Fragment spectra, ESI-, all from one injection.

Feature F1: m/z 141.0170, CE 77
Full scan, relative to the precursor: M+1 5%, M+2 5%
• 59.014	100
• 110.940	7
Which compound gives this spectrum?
Ion formula C4H6NaO4-; adduct and structure open. Another ion of the same compound would help confirm this. Eluted at 11.8 min.

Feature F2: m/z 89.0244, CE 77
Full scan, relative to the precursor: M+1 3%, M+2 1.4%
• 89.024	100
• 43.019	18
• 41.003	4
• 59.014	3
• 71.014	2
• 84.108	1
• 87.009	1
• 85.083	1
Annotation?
Ion formula C3H5O3-; adduct and structure open. Eluted at 11.8 min.

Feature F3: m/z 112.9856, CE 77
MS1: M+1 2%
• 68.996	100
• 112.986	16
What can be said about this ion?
Ion formula C2F3O2-; adduct and structure open. Likely class: Carboxylic acids and derivatives. Possibly formed in the source. Eluted at 11.8 min.

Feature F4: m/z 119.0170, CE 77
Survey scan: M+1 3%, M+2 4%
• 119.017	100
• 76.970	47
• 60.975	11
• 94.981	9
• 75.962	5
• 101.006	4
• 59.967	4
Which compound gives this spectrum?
Tentative composition C4H7O2S-. Likely class: Sulfonyls. Eluted at 11.8 min.

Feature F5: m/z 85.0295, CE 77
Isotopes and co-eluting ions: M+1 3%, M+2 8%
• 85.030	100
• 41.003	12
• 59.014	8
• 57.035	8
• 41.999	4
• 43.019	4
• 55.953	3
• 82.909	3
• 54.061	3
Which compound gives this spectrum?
Ion C4H5O2-, likely [M-H]- of C4H6O2; structure open. Eluted at 11.8 min.
Chance of each structure for C4H6O2 [M-H]-: 0.30 CC(=O)C(C)=O; 0.21 Methacrylic acid, C=C(C)C(=O)O; 0.10 Vinyl acetate, C=COC(C)=O; 0.04 But-3-enoic acid, C=CCC(=O)O; 0.04 4-hydroxybut-3-en-2-one, CC(=O)C=CO; 0.31 something else

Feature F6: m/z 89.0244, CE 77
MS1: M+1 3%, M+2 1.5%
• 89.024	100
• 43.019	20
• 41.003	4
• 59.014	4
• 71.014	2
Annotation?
Ion formula C3H5O3-; adduct and structure open. Eluted at 11.9 min.

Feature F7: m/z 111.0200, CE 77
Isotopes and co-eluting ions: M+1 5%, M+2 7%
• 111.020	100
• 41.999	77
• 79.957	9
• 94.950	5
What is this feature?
Ion formula C4H3N2O2-; adduct and structure open. Eluted at 11.9 min.
Chance of each structure for C4H4N2O2 [M-H]-: 0.16 Uracil, O=c1cc[nH]c(=O)[nH]1; 0.84 something else

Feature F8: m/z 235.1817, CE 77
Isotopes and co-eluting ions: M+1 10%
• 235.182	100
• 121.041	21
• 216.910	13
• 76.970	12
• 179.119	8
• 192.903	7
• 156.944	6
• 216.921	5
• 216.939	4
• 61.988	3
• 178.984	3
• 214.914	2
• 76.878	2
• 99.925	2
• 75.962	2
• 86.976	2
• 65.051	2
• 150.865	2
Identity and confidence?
Not annotated. Eluted at 11.9 min.

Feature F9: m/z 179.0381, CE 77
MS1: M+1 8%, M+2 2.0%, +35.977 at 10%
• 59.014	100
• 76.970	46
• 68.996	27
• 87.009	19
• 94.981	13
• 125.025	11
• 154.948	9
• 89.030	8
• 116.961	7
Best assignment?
C6H11O4S- fits the precursor and fragments; [M-H]- of C6H12O4S. Structure not assigned. Eluted at 11.9 min.

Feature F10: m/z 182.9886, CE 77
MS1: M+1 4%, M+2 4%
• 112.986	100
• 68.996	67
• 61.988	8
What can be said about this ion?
Ion formula C3HF6O2-; adduct and structure open. Likely class: Organooxygen compounds. Eluted at 11.9 min.

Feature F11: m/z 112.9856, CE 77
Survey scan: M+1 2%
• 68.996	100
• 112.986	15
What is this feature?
Ion formula C2F3O2-; adduct and structure open. Likely class: Carboxylic acids and derivatives. Possibly formed in the source. Eluted at 11.9 min.

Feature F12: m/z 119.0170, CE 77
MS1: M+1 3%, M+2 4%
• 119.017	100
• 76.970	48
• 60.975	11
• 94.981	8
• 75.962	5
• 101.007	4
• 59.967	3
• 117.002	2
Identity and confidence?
Tentative composition C4H7O2S-. Likely class: Sulfonyls. Eluted at 11.9 min.

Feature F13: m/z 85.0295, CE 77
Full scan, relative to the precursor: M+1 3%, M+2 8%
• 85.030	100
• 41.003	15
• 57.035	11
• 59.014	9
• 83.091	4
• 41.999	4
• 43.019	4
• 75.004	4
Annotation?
Peaks explained: 57.035 C3H5O-, 41.003 C2HO-. Ion formula C4H5O2-; adduct and structure open. Eluted at 11.9 min.

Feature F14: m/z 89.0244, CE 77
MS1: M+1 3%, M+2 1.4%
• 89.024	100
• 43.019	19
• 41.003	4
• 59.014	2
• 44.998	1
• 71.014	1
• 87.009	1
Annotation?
Assigned ions: 71.014 C3H3O2-, 59.014 C2H3O2-, 44.998 CHO2-, 43.019 C2H3O-, 41.003 C2HO-. Ion formula C3H5O3-; adduct and structure open. Eluted at 11.9 min.

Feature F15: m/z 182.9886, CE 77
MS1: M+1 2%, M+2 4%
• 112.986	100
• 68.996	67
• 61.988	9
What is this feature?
Ion formula C3HF6O2-; adduct and structure open. Likely class: Organooxygen compounds. Eluted at 12.0 min.

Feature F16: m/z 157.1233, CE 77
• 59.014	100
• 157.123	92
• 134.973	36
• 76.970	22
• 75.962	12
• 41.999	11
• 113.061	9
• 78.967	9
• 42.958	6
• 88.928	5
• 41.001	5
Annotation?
Ion C9H17O2-, likely [M-H]- of C9H18O2; structure open. Eluted at 12.0 min.
Chance of each structure for C9H18O2 [M-H]-: 0.35 Heptyl acetate, CCCCCCCOC(C)=O; 0.65 something else

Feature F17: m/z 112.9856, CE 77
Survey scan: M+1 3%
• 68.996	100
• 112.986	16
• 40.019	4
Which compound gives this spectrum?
Ion formula C2F3O2-; adduct and structure open. Likely class: Carboxylic acids and derivatives. Possibly formed in the source. Eluted at 12.0 min.

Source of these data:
Sample origin: Mus musculus
Mass spectrometer: Thermo orbitrap exploris 240
Preparation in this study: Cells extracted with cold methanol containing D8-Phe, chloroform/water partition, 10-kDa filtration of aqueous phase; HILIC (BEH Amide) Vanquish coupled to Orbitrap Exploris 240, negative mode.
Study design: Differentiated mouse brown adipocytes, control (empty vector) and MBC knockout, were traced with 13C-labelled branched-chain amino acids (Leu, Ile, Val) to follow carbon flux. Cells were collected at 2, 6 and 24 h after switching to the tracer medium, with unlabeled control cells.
Run details: genotype: control (empty vector); time: 6 h; material: differentiated brown adipocytes; treatment: 13C-labelled BCAA (Leu, Ile, Val) tracer
Project: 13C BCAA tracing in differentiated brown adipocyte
